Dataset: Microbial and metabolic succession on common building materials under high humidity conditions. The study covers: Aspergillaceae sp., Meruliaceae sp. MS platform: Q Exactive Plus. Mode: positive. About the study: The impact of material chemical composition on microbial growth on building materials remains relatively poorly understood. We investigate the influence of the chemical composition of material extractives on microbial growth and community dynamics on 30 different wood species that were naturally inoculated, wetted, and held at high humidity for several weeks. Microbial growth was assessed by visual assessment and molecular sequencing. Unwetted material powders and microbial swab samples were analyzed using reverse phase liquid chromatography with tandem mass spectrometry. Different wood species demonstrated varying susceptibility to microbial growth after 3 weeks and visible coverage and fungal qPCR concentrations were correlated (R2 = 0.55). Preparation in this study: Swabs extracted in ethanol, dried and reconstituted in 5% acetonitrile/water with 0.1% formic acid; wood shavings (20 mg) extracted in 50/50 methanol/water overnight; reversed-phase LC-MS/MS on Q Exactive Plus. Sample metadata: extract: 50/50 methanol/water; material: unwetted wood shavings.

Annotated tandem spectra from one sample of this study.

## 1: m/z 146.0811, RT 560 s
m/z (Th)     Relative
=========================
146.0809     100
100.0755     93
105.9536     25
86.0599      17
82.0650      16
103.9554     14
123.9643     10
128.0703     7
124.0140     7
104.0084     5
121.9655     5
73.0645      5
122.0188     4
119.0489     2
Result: Likely formula C6H11NO3 ([M+H]+, ion C6H12NO3+). Confidence 0.98.
Candidates for C6H11NO3 [M+H]+, with the chance of each: CN1CC(O)CC1C(=O)O (6%) | O=C(O)C1CCC(O)CN1 (6%) | O=C(O)C1CC(O)CCN1 (3%) | other (85%)
Peaks: 146.0809: C6H12NO3+ (precursor) | 128.0703: C6H10NO2+ loss of H2O | 100.0755: C5H10NO+ loss of CH2O2 | 86.0599: C4H8NO+ loss of C2H4O2 | 82.0650: C5H8N+ loss of CH2O2 + H2O | 73.0645: C4H9O+ loss of C2H3NO2

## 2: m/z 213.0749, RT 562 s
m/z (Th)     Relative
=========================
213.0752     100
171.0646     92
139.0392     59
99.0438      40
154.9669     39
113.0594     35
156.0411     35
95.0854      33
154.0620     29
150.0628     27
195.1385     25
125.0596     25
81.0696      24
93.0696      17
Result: Likely formula C10H12O5 ([M+H]+, ion C10H13O5+). Confidence 0.94.
Peaks: 213.0752: C10H13O5+ (precursor) | 171.0646: C8H11O4+ loss of C2H2O | 156.0411: C7H8O4+• | 154.0620: C8H10O3+• | 139.0392: C7H7O3+ loss of C3H6O2 | 125.0596: C7H9O2+ loss of C3H4O3 | 113.0594: C6H9O2+ | 99.0438: C5H7O2+ | 95.0854: C7H11+ | 93.0696: C7H9+ | 81.0696: C6H9+

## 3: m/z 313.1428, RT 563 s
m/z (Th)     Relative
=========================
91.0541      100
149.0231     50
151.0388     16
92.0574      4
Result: [M+H]+ of C19H20O4: Benzyl butyl phthalate, CCCCOC(=O)c1ccccc1C(=O)OCc1ccccc1, or an isomer much like it. Confidence 0.97.
Candidates for C19H20O4 [M+H]+, with the chance of each: Benzyl butyl phthalate, CCCCOC(=O)c1ccccc1C(=O)OCc1ccccc1 (48%) | other (52%)
Peaks: 151.0388: C8H7O3+ | 149.0231: C8H5O3+ | 91.0541: C7H7+

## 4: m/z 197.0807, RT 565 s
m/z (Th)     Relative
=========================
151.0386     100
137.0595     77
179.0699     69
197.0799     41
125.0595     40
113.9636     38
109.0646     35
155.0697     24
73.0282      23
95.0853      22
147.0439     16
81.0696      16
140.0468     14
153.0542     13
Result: Composition C10H13O4+; not identified further. May be an in-source fragment. Confidence 1.00.
Peaks: 197.0799: C10H13O4+ (precursor) | 179.0699: C10H11O3+ loss of H2O | 155.0697: C8H11O3+ loss of C2H2O | 153.0542: C8H9O3+ loss of C2H4O | 151.0386: C8H7O3+ loss of C2H6O | 147.0439: C9H7O2+ loss of CH6O2 | 140.0468: C7H8O3+• | 137.0595: C8H9O2+ loss of C2H4O2 | 125.0595: C7H9O2+ loss of C3H4O2 | 109.0646: C7H9O+ loss of C3H4O3 | 95.0853: C7H11+ | 81.0696: C6H9+ | 73.0282: C3H5O2+

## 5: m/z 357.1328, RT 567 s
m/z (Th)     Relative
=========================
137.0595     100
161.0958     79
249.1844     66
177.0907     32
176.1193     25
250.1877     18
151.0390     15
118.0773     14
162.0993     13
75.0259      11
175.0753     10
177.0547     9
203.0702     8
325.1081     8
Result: Composition C20H21O6+; not identified further. Confidence 0.94.
Candidates, with the chance of each: Pluviatilol, COc1cc(C2OCC3C(c4ccc5c(c4)OCO5)OCC23)ccc1O as [M+H]+ (8%) | 6-hydroxypinoresinol, COc1cc(C2OCC3C2COC3(O)c2ccc(O)c(OC)c2)ccc1O as [M+H-H2O]+ (4%) | Balanophonin, COc1cc(C2Oc3c(OC)cc(C=CC=O)cc3C2CO)ccc1O as [M+H]+ (4%) | other (84%)
Peaks: 325.1081: C19H17O5+ loss of CH4O | 203.0702: C12H11O3+ | 177.0907: C11H13O2+ | 177.0547: C10H9O3+ | 176.1193: C12H16O+• | 175.0753: C11H11O2+ | 161.0958: C11H13O+ | 151.0390: C8H7O3+ | 137.0595: C8H9O2+ | 118.0773: C9H10+•

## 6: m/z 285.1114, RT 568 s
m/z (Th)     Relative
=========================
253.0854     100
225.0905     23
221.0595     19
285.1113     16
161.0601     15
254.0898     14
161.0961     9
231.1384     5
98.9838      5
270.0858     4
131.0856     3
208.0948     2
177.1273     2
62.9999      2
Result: Composition C17H17O4+; not identified further. Confidence 1.00.
Peaks: 285.1113: C17H17O4+ (precursor) | 253.0854: C16H13O3+ loss of CH4O | 225.0905: C15H13O2+ loss of C2H4O2 | 221.0595: C15H9O2+ loss of C2H8O2 | 161.0961: C11H13O+ | 161.0601: C10H9O2+

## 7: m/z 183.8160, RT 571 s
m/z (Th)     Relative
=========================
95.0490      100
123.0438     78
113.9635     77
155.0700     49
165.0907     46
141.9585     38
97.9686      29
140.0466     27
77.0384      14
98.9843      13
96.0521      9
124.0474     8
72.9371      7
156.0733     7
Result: No annotation.

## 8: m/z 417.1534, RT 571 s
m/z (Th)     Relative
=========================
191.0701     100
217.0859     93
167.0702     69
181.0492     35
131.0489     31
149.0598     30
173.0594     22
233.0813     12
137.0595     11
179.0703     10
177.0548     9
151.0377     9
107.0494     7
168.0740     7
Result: Composition C22H25O8+; not identified further. Likely class: Furanoid lignans. Confidence 0.95.
Peaks: 233.0813: C13H13O4+ | 217.0859: C13H13O3+ | 191.0701: C11H11O3+ | 181.0492: C9H9O4+ | 179.0703: C10H11O3+ | 177.0548: C10H9O3+ | 173.0594: C11H9O2+ | 167.0702: C9H11O3+ | 149.0598: C9H9O2+ | 137.0595: C8H9O2+ | 131.0489: C9H7O+ | 107.0494: C7H7O+

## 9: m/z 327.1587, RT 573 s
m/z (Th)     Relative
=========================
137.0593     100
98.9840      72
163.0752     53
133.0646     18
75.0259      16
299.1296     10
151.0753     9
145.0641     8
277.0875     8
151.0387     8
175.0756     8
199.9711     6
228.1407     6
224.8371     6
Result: Composition C20H23O4+; not identified further. Confidence 1.00.
Candidates, with the chance of each: Secoisolariciresinol, COc1cc(CC(CO)C(CO)Cc2ccc(O)c(OC)c2)ccc1O as [M+H-2H2O]+ (30%) | CC=Cc1cc(OC)c2c(c1)C(C)C(c1ccc(O)c(OC)c1)O2 as [M+H]+ (5%) | other (65%)
Peaks: 175.0756: C11H11O2+ | 163.0752: C10H11O2+ | 151.0753: C9H11O2+ | 151.0387: C8H7O3+ | 145.0641: C10H9O+ | 137.0593: C8H9O2+ | 133.0646: C9H9O+

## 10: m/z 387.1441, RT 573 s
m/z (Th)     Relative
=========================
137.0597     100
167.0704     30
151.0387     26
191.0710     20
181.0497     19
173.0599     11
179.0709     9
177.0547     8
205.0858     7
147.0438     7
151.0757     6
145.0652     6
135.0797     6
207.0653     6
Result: Composition C21H23O7+; not identified further. Confidence 1.00.
Peaks: 207.0653: C11H11O4+ | 205.0858: C12H13O3+ | 191.0710: C11H11O3+ | 181.0497: C9H9O4+ | 179.0709: C10H11O3+ | 177.0547: C10H9O3+ | 173.0599: C11H9O2+ | 167.0704: C9H11O3+ | 151.0757: C9H11O2+ | 151.0387: C8H7O3+ | 147.0438: C9H7O2+ | 145.0652: C10H9O+ | 137.0597: C8H9O2+ | 135.0797: C9H11O+

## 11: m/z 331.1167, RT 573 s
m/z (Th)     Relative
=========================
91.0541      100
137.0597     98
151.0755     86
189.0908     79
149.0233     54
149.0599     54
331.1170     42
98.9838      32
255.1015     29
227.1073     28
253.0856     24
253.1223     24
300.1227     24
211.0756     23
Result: Likely formula C18H18O6 ([M+H]+, ion C18H19O6+). Confidence 0.93.
Candidates for C18H18O6 [M+H]+, with the chance of each: 3,4-bis(4-hydroxy-3-methoxyphenyl)oxolan-2-one, COc1cc(C2COC(=O)C2c2ccc(O)c(OC)c2)ccc1O (11%) | Ficusal, COc1cc(C2Oc3c(OC)cc(C=O)cc3C2CO)ccc1O (7%) | COc1cc(O)cc(C2Oc3c(OC)cc(C=O)cc3C2CO)c1 (5%) | other (77%)
Peaks: 331.1170: C18H19O6+ (precursor) | 255.1015: C16H15O3+ loss of C2H4O3 | 253.1223: C17H17O2+ loss of CH2O4 | 253.0856: C16H13O3+ loss of C2H6O3 | 227.1073: C15H15O2+ | 211.0756: C14H11O2+ | 189.0908: C12H13O2+ | 151.0755: C9H11O2+ | 149.0599: C9H9O2+ | 149.0233: C8H5O3+ | 137.0597: C8H9O2+ | 91.0541: C7H7+

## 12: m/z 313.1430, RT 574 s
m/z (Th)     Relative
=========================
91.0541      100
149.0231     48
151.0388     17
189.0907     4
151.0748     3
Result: [M+H]+ of C19H20O4: Benzyl butyl phthalate, CCCCOC(=O)c1ccccc1C(=O)OCc1ccccc1, or an isomer much like it. Likely class: Benzene and substituted derivatives. Confidence 0.96.
Candidates for C19H20O4 [M+H]+, with the chance of each: Benzyl butyl phthalate, CCCCOC(=O)c1ccccc1C(=O)OCc1ccccc1 (47%) | other (53%)
Peaks: 189.0907: C12H13O2+ | 151.0388: C8H7O3+ | 149.0231: C8H5O3+ | 91.0541: C7H7+

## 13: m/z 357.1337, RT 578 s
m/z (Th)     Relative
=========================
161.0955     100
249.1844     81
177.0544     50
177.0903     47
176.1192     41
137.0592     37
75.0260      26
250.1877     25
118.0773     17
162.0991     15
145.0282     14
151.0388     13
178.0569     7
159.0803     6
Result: Composition C20H21O6+; not identified further. Confidence 0.94.
Candidates, with the chance of each: Pluviatilol, COc1cc(C2OCC3C(c4ccc5c(c4)OCO5)OCC23)ccc1O as [M+H]+ (8%) | 6-hydroxypinoresinol, COc1cc(C2OCC3C2COC3(O)c2ccc(O)c(OC)c2)ccc1O as [M+H-H2O]+ (4%) | Balanophonin, COc1cc(C2Oc3c(OC)cc(C=CC=O)cc3C2CO)ccc1O as [M+H]+ (4%) | other (84%)
Peaks: 177.0903: C11H13O2+ | 177.0544: C10H9O3+ | 176.1192: C12H16O+• | 161.0955: C11H13O+ | 159.0803: C11H11O+ | 151.0388: C8H7O3+ | 145.0282: C9H5O2+ | 137.0592: C8H9O2+ | 118.0773: C9H10+•

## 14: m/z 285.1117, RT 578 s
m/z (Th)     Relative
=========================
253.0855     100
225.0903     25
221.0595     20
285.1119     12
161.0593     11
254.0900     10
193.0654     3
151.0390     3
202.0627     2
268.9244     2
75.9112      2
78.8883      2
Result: Composition C17H17O4+; not identified further. Confidence 1.00.
Peaks: 285.1119: C17H17O4+ (precursor) | 253.0855: C16H13O3+ loss of CH4O | 225.0903: C15H13O2+ loss of C2H4O2 | 221.0595: C15H9O2+ loss of C2H8O2 | 161.0593: C10H9O2+

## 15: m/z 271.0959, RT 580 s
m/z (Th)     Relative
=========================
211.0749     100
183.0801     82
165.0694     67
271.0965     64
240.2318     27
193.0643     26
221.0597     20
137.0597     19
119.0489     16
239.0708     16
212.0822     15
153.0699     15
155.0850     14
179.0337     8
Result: Composition C16H15O4+; not identified further. Confidence 1.00.
Peaks: 271.0965: C16H15O4+ (precursor) | 239.0708: C15H11O3+ loss of CH4O | 221.0597: C15H9O2+ loss of CH6O2 | 212.0822: C14H12O2+• | 211.0749: C14H11O2+ loss of C2H4O2 | 193.0643: C14H9O+ loss of C2H6O3 | 183.0801: C13H11O+ loss of C3H4O3 | 179.0337: C9H7O4+ loss of C7H8 | 165.0694: C13H9+ | 155.0850: C12H11+ | 153.0699: C12H9+ | 137.0597: C8H9O2+ | 119.0489: C8H7O+

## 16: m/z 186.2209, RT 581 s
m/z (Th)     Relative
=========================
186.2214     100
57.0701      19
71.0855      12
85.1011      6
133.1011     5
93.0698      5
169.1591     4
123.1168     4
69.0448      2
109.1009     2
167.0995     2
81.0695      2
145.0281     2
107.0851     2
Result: Composition C12H28N+; not identified further. Confidence 1.00.
Peaks: 186.2214: C12H28N+ (precursor) | 85.1011: C6H13+ | 71.0855: C5H11+ | 57.0701: C4H9+

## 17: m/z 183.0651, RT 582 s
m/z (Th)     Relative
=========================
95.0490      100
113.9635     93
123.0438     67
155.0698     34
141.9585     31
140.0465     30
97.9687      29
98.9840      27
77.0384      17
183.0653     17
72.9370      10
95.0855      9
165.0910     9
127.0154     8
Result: Likely formula C9H10O4 ([M+H]+, ion C9H11O4+). Confidence 0.99.
Candidates for C9H10O4 [M+H]+, with the chance of each: Syringaldehyde, COc1cc(C=O)cc(OC)c1O (38%) | other (62%)
Peaks: 183.0653: C9H11O4+ (precursor) | 155.0698: C8H11O3+ loss of CO | 140.0465: C7H8O3+• | 123.0438: C7H7O2+ loss of C2H4O2 | 95.0855: C7H11+ loss of C2O4 | 95.0490: C6H7O+ loss of C3H4O3 | 77.0384: C6H5+

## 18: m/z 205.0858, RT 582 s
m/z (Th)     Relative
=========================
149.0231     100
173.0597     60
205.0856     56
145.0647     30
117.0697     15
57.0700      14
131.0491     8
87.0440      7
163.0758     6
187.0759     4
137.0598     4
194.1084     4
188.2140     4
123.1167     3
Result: Composition C12H13O3+; not identified further. Confidence 1.00.
Peaks: 205.0856: C12H13O3+ (precursor) | 187.0759: C12H11O2+ loss of H2O | 173.0597: C11H9O2+ loss of CH4O | 163.0758: C10H11O2+ loss of C2H2O | 149.0231: C8H5O3+ loss of C4H8 | 145.0647: C10H9O+ loss of C2H4O2 | 131.0491: C9H7O+ loss of C3H6O2 | 117.0697: C9H9+ loss of C3H4O3 | 87.0440: C4H7O2+ | 57.0700: C4H9+

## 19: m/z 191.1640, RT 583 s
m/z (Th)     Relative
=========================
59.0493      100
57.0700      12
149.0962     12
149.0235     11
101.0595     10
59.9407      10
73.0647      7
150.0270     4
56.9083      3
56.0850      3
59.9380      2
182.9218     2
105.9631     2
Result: Likely formula C10H22O3 ([M+H]+, ion C10H23O3+). Confidence 0.93.
Candidates for C10H22O3 [M+H]+, with the chance of each: 1-(1-butoxypropan-2-yloxy)propan-2-ol, CCCCOCC(C)OCC(C)O (17%) | 3-(3-butoxypropoxy)propan-1-ol, CCCCOCCCOCCCO (in silico) (3%) | other (80%)
Peaks: 101.0595: C5H9O2+ loss of C5H14O | 73.0647: C4H9O+ | 59.0493: C3H7O+ | 57.0700: C4H9+

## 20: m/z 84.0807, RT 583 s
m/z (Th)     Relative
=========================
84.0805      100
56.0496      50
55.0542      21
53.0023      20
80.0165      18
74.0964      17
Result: Likely formula C5H9N ([M+H]+, ion C5H10N+). Confidence 0.98.
Candidates for C5H9N [M+H]+, with the chance of each: Pentanenitrile, CCCCC#N (30%) | 2-methyl-1-azabicyclo[1.1.1]pentane, CC1C2CN1C2 (11%) | 1-methyl-1-azaspiro[2.2]pentane, CN1CC12CC2 (8%) | other (51%)
Peaks: 84.0805: C5H10N+ (precursor) | 56.0496: C3H6N+ loss of C2H4 | 55.0542: C4H7+ loss of CH3N

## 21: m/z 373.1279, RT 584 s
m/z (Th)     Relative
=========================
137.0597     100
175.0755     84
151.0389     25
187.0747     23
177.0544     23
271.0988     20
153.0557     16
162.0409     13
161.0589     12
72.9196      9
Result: Likely formula C20H20O7 ([M+H]+, ion C20H21O7+). Confidence 0.92.
Candidates for C20H20O7 [M+H]+, with the chance of each: COc1cc(C2OC(=O)C3C(c4ccc(O)c(OC)c4)OCC23)ccc1O (21%) | other (79%)
Peaks: 187.0747: C12H11O2+ | 177.0544: C10H9O3+ | 175.0755: C11H11O2+ | 161.0589: C10H9O2+ | 151.0389: C8H7O3+ | 137.0597: C8H9O2+

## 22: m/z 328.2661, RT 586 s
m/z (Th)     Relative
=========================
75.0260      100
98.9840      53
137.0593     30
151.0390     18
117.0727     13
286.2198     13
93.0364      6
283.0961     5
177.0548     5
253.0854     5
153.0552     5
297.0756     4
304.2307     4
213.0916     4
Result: Unassigned.

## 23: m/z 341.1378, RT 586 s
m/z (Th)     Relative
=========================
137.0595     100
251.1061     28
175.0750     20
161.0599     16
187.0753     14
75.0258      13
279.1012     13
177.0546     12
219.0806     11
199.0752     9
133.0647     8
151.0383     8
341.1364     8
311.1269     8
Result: Composition C20H21O5+; not identified further. Confidence 1.00.
Peaks: 341.1364: C20H21O5+ (precursor) | 311.1269: C19H19O4+ loss of CH2O | 279.1012: C18H15O3+ loss of C2H6O2 | 251.1061: C17H15O2+ loss of C3H6O3 | 219.0806: C16H11O+ | 199.0752: C13H11O2+ | 187.0753: C12H11O2+ | 177.0546: C10H9O3+ | 175.0750: C11H11O2+ | 161.0599: C10H9O2+ | 151.0383: C8H7O3+ | 137.0595: C8H9O2+ | 133.0647: C9H9O+

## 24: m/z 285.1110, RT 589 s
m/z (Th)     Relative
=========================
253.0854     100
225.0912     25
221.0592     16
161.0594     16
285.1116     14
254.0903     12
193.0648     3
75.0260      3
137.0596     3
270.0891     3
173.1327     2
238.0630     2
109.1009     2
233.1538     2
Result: Composition C17H17O4+; not identified further. Confidence 1.00.
Peaks: 285.1116: C17H17O4+ (precursor) | 253.0854: C16H13O3+ loss of CH4O | 225.0912: C15H13O2+ loss of C2H4O2 | 221.0592: C15H9O2+ loss of C2H8O2 | 161.0594: C10H9O2+

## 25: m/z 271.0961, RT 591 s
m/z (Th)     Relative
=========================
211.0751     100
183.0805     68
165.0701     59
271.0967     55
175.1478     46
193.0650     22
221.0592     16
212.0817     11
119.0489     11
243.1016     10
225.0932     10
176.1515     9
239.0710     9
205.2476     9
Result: Composition C16H15O4+; not identified further. Confidence 1.00.
Peaks: 271.0967: C16H15O4+ (precursor) | 243.1016: C15H15O3+ loss of CO | 239.0710: C15H11O3+ loss of CH4O | 221.0592: C15H9O2+ loss of CH6O2 | 212.0817: C14H12O2+• | 211.0751: C14H11O2+ loss of C2H4O2 | 193.0650: C14H9O+ loss of C2H6O3 | 183.0805: C13H11O+ loss of C3H4O3 | 165.0701: C13H9+ | 119.0489: C8H7O+

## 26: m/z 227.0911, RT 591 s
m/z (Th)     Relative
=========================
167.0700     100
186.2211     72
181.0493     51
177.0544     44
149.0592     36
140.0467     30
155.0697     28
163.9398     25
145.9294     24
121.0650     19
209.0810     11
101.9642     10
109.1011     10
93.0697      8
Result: Likely formula C11H14O5 ([M+H]+, ion C11H15O5+). Confidence 0.96.
Peaks: 209.0810: C11H13O4+ loss of H2O | 181.0493: C9H9O4+ loss of C2H6O | 177.0544: C10H9O3+ loss of CH6O2 | 167.0700: C9H11O3+ loss of C2H4O2 | 155.0697: C8H11O3+ loss of C3H4O2 | 149.0592: C9H9O2+ loss of C2H6O3 | 140.0467: C7H8O3+• | 121.0650: C8H9O+ | 109.1011: C8H13+ | 93.0697: C7H9+

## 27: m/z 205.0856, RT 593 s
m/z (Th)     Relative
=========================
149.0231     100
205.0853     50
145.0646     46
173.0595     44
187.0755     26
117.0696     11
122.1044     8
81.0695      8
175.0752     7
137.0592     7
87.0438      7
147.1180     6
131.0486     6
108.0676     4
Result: Composition C12H13O3+; not identified further. Confidence 1.00.
Peaks: 205.0853: C12H13O3+ (precursor) | 187.0755: C12H11O2+ loss of H2O | 175.0752: C11H11O2+ loss of CH2O | 173.0595: C11H9O2+ loss of CH4O | 149.0231: C8H5O3+ loss of C4H8 | 145.0646: C10H9O+ loss of C2H4O2 | 137.0592: C8H9O2+ loss of C4H4O | 131.0486: C9H7O+ loss of C3H6O2 | 117.0696: C9H9+ loss of C3H4O3 | 87.0438: C4H7O2+ | 81.0695: C6H9+

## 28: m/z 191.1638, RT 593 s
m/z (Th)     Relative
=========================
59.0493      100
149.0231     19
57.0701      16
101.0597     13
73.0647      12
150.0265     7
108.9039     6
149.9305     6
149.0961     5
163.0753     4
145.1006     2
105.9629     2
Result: Likely formula C10H22O3 ([M+H]+, ion C10H23O3+). Confidence 0.95.
Candidates for C10H22O3 [M+H]+, with the chance of each: 1-(1-butoxypropan-2-yloxy)propan-2-ol, CCCCOCC(C)OCC(C)O (17%) | 3-(3-butoxypropoxy)propan-1-ol, CCCCOCCCOCCCO (in silico) (3%) | other (80%)
Peaks: 101.0597: C5H9O2+ loss of C5H14O | 73.0647: C4H9O+ | 59.0493: C3H7O+ | 57.0701: C4H9+

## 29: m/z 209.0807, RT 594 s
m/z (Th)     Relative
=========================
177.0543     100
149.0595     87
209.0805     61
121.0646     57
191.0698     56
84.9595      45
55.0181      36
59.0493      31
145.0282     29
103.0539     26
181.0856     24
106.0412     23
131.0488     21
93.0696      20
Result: [M+H]+ of C11H12O4. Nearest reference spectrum Sinapaldehyde, COc1cc(C=CC=O)cc(OC)c1O; the fit is partial, so an isomer is as likely.
Peaks: 209.0805: C11H13O4+ (precursor) | 191.0698: C11H11O3+ loss of H2O | 177.0543: C10H9O3+ loss of CH4O | 149.0595: C9H9O2+ loss of C2H4O2 | 145.0282: C9H5O2+ loss of C2H8O2 | 131.0488: C9H7O+ loss of C2H6O3 | 121.0646: C8H9O+ loss of C3H4O3 | 103.0539: C8H7+ | 93.0696: C7H9+ | 55.0181: C3H3O+

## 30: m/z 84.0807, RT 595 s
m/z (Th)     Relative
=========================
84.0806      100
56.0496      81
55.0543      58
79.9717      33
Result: Likely formula C5H9N ([M+H]+, ion C5H10N+). Confidence 0.91.
Candidates for C5H9N [M+H]+, with the chance of each: 2-methyl-1-azabicyclo[1.1.1]pentane, CC1C2CN1C2 (26%) | 1,2,3,6-Tetrahydropyridine, C1=CCNCC1 (11%) | 2-Methylbutyronitrile, CCC(C)C#N (9%) | other (54%)
Peaks: 84.0806: C5H10N+ (precursor) | 56.0496: C3H6N+ loss of C2H4 | 55.0543: C4H7+ loss of CH3N

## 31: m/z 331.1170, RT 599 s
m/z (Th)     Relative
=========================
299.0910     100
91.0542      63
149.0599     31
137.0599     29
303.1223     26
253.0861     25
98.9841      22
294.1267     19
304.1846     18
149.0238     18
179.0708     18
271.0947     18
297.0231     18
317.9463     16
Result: Tentative composition C18H19O6+. Confidence 0.81.
Candidates, with the chance of each: COc1ccc2c(c1)OC1c3cc(OC)c(OC)c(O)c3OCC21 as [M+H]+ (19%) | Roseopurpurin C, COC1(C)C(O)C(=O)C(C)=C2OC(=O)c3c(C)cc(O)c(C)c3OC21 as [M+H-H2O]+ (6%) | other (75%)
Peaks: 303.1223: C17H19O5+ loss of CO | 299.0910: C17H15O5+ loss of CH4O | 271.0947: C16H15O4+ loss of C2H4O2 | 253.0861: C16H13O3+ loss of C2H6O3 | 179.0708: C10H11O3+ | 149.0599: C9H9O2+ | 149.0238: C8H5O3+ | 137.0599: C8H9O2+ | 91.0542: C7H7+

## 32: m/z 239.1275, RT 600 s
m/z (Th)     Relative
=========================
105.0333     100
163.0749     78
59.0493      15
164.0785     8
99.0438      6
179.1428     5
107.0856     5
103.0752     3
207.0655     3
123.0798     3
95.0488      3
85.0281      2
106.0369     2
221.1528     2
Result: Likely formula C13H18O4 ([M+H]+, ion C13H19O4+). Confidence 0.94.
Peaks: 163.0749: C10H11O2+ loss of C3H8O2 | 107.0856: C8H11+ | 105.0333: C7H5O+ | 99.0438: C5H7O2+ | 59.0493: C3H7O+

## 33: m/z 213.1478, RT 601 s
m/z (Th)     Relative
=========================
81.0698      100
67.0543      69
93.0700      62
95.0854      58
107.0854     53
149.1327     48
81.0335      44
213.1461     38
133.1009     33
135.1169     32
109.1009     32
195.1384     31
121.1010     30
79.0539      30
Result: Composition C12H21O3+; not identified further. Confidence 1.00.
Peaks: 213.1461: C12H21O3+ (precursor) | 195.1384: C12H19O2+ loss of H2O | 149.1327: C11H17+ loss of CH2O2 + H2O | 135.1169: C10H15+ loss of C2H6O3 | 133.1009: C10H13+ loss of C2H8O3 | 121.1010: C9H13+ loss of C3H8O3 | 109.1009: C8H13+ | 107.0854: C8H11+ | 95.0854: C7H11+ | 93.0700: C7H9+ | 81.0698: C6H9+ | 81.0335: C5H5O+ | 79.0539: C6H7+ | 67.0543: C5H7+
